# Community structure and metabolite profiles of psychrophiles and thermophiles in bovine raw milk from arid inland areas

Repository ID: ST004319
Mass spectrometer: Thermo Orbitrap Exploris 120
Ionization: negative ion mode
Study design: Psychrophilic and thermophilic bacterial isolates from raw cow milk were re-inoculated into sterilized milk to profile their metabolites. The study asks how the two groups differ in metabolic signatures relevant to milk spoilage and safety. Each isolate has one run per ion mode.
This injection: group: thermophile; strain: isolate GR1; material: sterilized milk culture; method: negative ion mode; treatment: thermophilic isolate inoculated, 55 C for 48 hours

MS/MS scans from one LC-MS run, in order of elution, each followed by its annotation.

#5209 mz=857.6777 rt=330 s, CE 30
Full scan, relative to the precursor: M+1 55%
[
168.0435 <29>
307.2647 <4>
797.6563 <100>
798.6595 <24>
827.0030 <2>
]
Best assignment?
SM 42:2;O2, C47H93N2O6P, [M+HCOO]-; sphingomyelin by its class-specific fragments.
Peak assignments: 168.0435 C4H11NO4P- | 307.2647 C20H35O2- | 797.6563 C46H90N2O6P- (loss of C2H4O2)

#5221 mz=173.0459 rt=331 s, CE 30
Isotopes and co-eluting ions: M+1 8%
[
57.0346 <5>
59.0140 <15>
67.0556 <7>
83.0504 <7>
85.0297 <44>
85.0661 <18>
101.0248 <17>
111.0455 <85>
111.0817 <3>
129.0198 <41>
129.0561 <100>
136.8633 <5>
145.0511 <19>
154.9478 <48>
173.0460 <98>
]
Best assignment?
C7H9O5-; most likely C7H10O5 as [M-H]-. No structure assigned. Estimated probability 0.99.
Structure candidates for C7H10O5 [M-H]-, most likely first: 2-Oxoheptanedioic acid, O=C(O)CCCCC(=O)C(=O)O (30%) | C=C(C(=O)O)C(O)CCC(=O)O (in silico) (5%) | 2-(2-oxoethyl)pentanedioic acid, O=CCC(CCC(=O)O)C(=O)O (4%) | O=C(O)CCC1OC(=O)CC1O (in silico) (3%) | something else (58%)
Peak assignments: 57.0346 C3H5O- | 59.0140 C2H3O2- | 67.0556 C5H7- | 83.0504 C5H7O- (loss of C2H2O4) | 85.0297 C4H5O2- (loss of C3H4O3) | 85.0661 C5H9O- (loss of C2O4) | 101.0248 C4H5O3- (loss of C3H4O2) | 111.0455 C6H7O2- (loss of CH2O3) | 129.0198 C5H5O4- (loss of C2H4O) | 129.0561 C6H9O3- (loss of CO2) | 145.0511 C6H9O4- (loss of CO) | 173.0460 precursor

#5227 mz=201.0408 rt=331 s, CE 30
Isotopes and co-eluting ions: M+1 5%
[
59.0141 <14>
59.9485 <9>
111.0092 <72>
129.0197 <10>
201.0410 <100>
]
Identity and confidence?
The ion is C8H9O6-. Estimated probability 0.99.
Structure candidates for C8H10O6 [M-H]-, most likely first: 3-ethoxycarbonylpent-2-enedioic acid, CCOC(=O)C(=CC(=O)O)CC(=O)O (17%) | something else (83%)
Peak assignments: 59.0141 C2H3O2- | 111.0092 C5H3O3- (loss of C3H6O3) | 129.0197 C5H5O4- (loss of C3H4O2) | 201.0410 precursor

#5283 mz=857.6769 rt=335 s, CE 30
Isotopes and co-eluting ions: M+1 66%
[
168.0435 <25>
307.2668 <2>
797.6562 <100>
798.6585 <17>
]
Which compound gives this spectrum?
Level 3: SM 42:2;O2 | C47H93N2O6P | [M+HCOO]-.
Peak assignments: 168.0435 C4H11NO4P- | 797.6562 C46H90N2O6P- (loss of C2H4O2)

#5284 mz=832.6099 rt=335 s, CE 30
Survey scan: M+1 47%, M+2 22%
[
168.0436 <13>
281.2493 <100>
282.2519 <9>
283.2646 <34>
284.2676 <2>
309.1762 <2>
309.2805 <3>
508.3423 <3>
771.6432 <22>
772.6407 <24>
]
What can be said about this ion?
[M+HCOO]- of PC 36:1, C44H86NO8P. Estimated probability 0.98.
Peak assignments: 168.0436 C4H11NO4P- | 281.2493 C18H33O2- | 283.2646 C18H35O2-

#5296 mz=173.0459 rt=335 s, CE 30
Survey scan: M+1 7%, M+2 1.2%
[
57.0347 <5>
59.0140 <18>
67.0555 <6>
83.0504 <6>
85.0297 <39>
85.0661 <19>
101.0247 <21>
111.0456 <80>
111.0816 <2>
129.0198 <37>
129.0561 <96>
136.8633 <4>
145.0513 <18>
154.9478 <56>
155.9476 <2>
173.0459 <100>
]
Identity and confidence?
C7H9O5-; most likely C7H10O5 as [M-H]-. No structure assigned. Estimated probability 0.99.
Structure candidates for C7H10O5 [M-H]-, most likely first: 2-Oxoheptanedioic acid, O=C(O)CCCCC(=O)C(=O)O (30%) | C=C(C(=O)O)C(O)CCC(=O)O (in silico) (5%) | 2-(2-oxoethyl)pentanedioic acid, O=CCC(CCC(=O)O)C(=O)O (4%) | O=C(O)CCC1OC(=O)CC1O (in silico) (3%) | something else (58%)
Peak assignments: 57.0347 C3H5O- | 59.0140 C2H3O2- | 67.0555 C5H7- | 83.0504 C5H7O- (loss of C2H2O4) | 85.0297 C4H5O2- (loss of C3H4O3) | 85.0661 C5H9O- (loss of C2O4) | 101.0247 C4H5O3- (loss of C3H4O2) | 111.0456 C6H7O2- (loss of CH2O3) | 129.0198 C5H5O4- (loss of C2H4O) | 129.0561 C6H9O3- (loss of CO2) | 145.0513 C6H9O4- (loss of CO) | 173.0459 precursor

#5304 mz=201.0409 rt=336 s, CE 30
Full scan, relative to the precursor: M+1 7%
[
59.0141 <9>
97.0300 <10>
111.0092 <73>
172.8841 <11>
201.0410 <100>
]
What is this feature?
The ion is C8H9O6-. Estimated probability 1.00.
Peak assignments: 59.0141 C2H3O2- | 97.0300 C5H5O2- | 111.0092 C5H3O3- (loss of C3H6O3) | 201.0410 precursor

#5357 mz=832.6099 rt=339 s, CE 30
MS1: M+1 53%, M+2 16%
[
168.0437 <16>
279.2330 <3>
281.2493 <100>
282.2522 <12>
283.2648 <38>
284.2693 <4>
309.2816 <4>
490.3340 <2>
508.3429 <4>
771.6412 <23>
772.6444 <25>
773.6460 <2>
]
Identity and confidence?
[M+HCOO]- of PC 36:1, C44H86NO8P. Estimated probability 0.98.
Peak assignments: 168.0437 C4H11NO4P- | 281.2493 C18H33O2- | 283.2648 C18H35O2-

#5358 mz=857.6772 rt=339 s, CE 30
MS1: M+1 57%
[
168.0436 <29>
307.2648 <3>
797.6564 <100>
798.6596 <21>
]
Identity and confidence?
Fragments are those of a sphingomyelin. Mass fits SM 42:2;O2, C47H93N2O6P, as [M+HCOO]-.
Peak assignments: 168.0436 C4H11NO4P- | 797.6564 C46H90N2O6P- (loss of C2H4O2)

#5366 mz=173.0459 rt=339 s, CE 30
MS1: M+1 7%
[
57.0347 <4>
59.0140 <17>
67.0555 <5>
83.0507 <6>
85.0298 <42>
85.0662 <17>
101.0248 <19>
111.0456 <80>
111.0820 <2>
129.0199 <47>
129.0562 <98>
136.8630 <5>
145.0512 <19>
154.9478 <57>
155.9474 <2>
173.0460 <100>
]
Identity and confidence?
C7H9O5-; most likely C7H10O5 as [M-H]-. No structure assigned. Estimated probability 0.99.
Structure candidates for C7H10O5 [M-H]-, most likely first: 2-Oxoheptanedioic acid, O=C(O)CCCCC(=O)C(=O)O (30%) | C=C(C(=O)O)C(O)CCC(=O)O (in silico) (5%) | 2-(2-oxoethyl)pentanedioic acid, O=CCC(CCC(=O)O)C(=O)O (4%) | O=C(O)CCC1OC(=O)CC1O (in silico) (3%) | something else (58%)
Peak assignments: 57.0347 C3H5O- | 59.0140 C2H3O2- | 67.0555 C5H7- | 83.0507 C5H7O- (loss of C2H2O4) | 85.0298 C4H5O2- (loss of C3H4O3) | 85.0662 C5H9O- (loss of C2O4) | 101.0248 C4H5O3- (loss of C3H4O2) | 111.0456 C6H7O2- (loss of CH2O3) | 129.0199 C5H5O4- (loss of C2H4O) | 129.0562 C6H9O3- (loss of CO2) | 145.0512 C6H9O4- (loss of CO) | 173.0460 precursor

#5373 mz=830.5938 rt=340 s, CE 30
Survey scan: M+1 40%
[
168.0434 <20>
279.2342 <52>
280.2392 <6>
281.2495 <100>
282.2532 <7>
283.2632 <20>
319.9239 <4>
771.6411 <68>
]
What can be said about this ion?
C45H85NO10P-; most likely C44H84NO8P as [M+HCOO]-. No structure assigned. Estimated probability 0.98.
Peak assignments: 168.0434 C4H11NO4P- | 279.2342 C18H31O2- | 281.2495 C18H33O2-

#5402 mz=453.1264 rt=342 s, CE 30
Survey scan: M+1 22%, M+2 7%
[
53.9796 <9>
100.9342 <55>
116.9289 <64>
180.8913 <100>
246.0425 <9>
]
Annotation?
Not annotated.

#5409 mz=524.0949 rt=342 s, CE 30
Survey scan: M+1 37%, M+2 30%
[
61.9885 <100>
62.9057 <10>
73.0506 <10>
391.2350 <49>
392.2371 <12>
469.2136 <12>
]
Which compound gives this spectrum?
Unknown.

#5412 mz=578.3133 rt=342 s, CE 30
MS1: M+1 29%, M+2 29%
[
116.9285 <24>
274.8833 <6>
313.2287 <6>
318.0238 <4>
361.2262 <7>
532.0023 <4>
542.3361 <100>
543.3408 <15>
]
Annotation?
Unknown.

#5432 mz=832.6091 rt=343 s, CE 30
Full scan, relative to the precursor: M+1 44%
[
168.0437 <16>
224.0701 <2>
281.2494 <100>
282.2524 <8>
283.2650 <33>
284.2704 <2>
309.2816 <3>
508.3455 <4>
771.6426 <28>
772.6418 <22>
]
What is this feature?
[M+HCOO]- of PC 36:1, C44H86NO8P. Estimated probability 0.98.
Peak assignments: 168.0437 C4H11NO4P- | 281.2494 C18H33O2- | 283.2650 C18H35O2-

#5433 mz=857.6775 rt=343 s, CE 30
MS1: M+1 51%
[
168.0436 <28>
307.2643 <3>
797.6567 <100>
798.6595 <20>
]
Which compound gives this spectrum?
Lipid: SM 42:2;O2 (C47H93N2O6P, [M+HCOO]-). Sum composition; the individual chains are not resolved.
Peak assignments: 168.0436 C4H11NO4P- | 797.6567 C46H90N2O6P- (loss of C2H4O2)

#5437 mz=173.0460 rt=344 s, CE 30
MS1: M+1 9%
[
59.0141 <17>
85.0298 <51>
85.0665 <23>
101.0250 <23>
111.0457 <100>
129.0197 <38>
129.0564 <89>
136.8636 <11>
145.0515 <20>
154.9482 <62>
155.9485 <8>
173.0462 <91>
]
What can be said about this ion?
C7H9O5-; most likely C7H10O5 as [M-H]-. No structure assigned. Estimated probability 0.99.
Structure candidates for C7H10O5 [M-H]-, most likely first: 2-Oxoheptanedioic acid, O=C(O)CCCCC(=O)C(=O)O (30%) | C=C(C(=O)O)C(O)CCC(=O)O (in silico) (5%) | 2-(2-oxoethyl)pentanedioic acid, O=CCC(CCC(=O)O)C(=O)O (4%) | O=C(O)CCC1OC(=O)CC1O (in silico) (3%) | something else (58%)
Peak assignments: 59.0141 C2H3O2- | 85.0298 C4H5O2- (loss of C3H4O3) | 85.0665 C5H9O- (loss of C2O4) | 101.0250 C4H5O3- (loss of C3H4O2) | 111.0457 C6H7O2- (loss of CH2O3) | 129.0197 C5H5O4- (loss of C2H4O) | 129.0564 C6H9O3- (loss of CO2) | 145.0515 C6H9O4- (loss of CO) | 173.0462 precursor

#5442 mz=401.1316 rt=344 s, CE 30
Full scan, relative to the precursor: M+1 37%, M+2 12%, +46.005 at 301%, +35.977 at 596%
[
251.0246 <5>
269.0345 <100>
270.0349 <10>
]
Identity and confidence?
Formula only (level 4): C17H19FN8OS, [M-H]-.

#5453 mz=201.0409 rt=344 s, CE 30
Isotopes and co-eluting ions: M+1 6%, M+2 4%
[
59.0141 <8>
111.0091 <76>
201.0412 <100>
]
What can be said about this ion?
The ion is C8H9O6-. Estimated probability 0.99.
Structure candidates for C8H10O6 [M-H]-, most likely first: 3-ethoxycarbonylpent-2-enedioic acid, CCOC(=O)C(=CC(=O)O)CC(=O)O (17%) | something else (83%)
Peak assignments: 59.0141 C2H3O2- | 111.0091 C5H3O3- (loss of C3H6O3) | 201.0412 precursor

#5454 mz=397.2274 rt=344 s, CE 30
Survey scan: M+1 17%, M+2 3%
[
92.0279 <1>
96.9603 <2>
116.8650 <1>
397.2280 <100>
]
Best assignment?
The ion is C18H37O7S-. Estimated probability 0.91.
Structure candidates for C18H38O7S [M-H]-, most likely first: 2-[2-(2-dodecoxyethoxy)ethoxy]ethyl hydrogen sulfate, CCCCCCCCCCCCOCCOCCOCCOS(=O)(=O)O (30%) | 9,10,18-trihydroxyoctadecan-8-yl hydrogen sulfate, CCCCCCCC(OS(=O)(=O)O)C(O)C(O)CCCCCCCCO (6%) | 1,10,11-trihydroxyoctadecan-9-yl hydrogen sulfate, CCCCCCCC(O)C(O)C(CCCCCCCCO)OS(=O)(=O)O (4%) | something else (60%)
Peak assignments: 92.0279 C6H4O-• | 96.9603 HO4S- | 397.2280 precursor
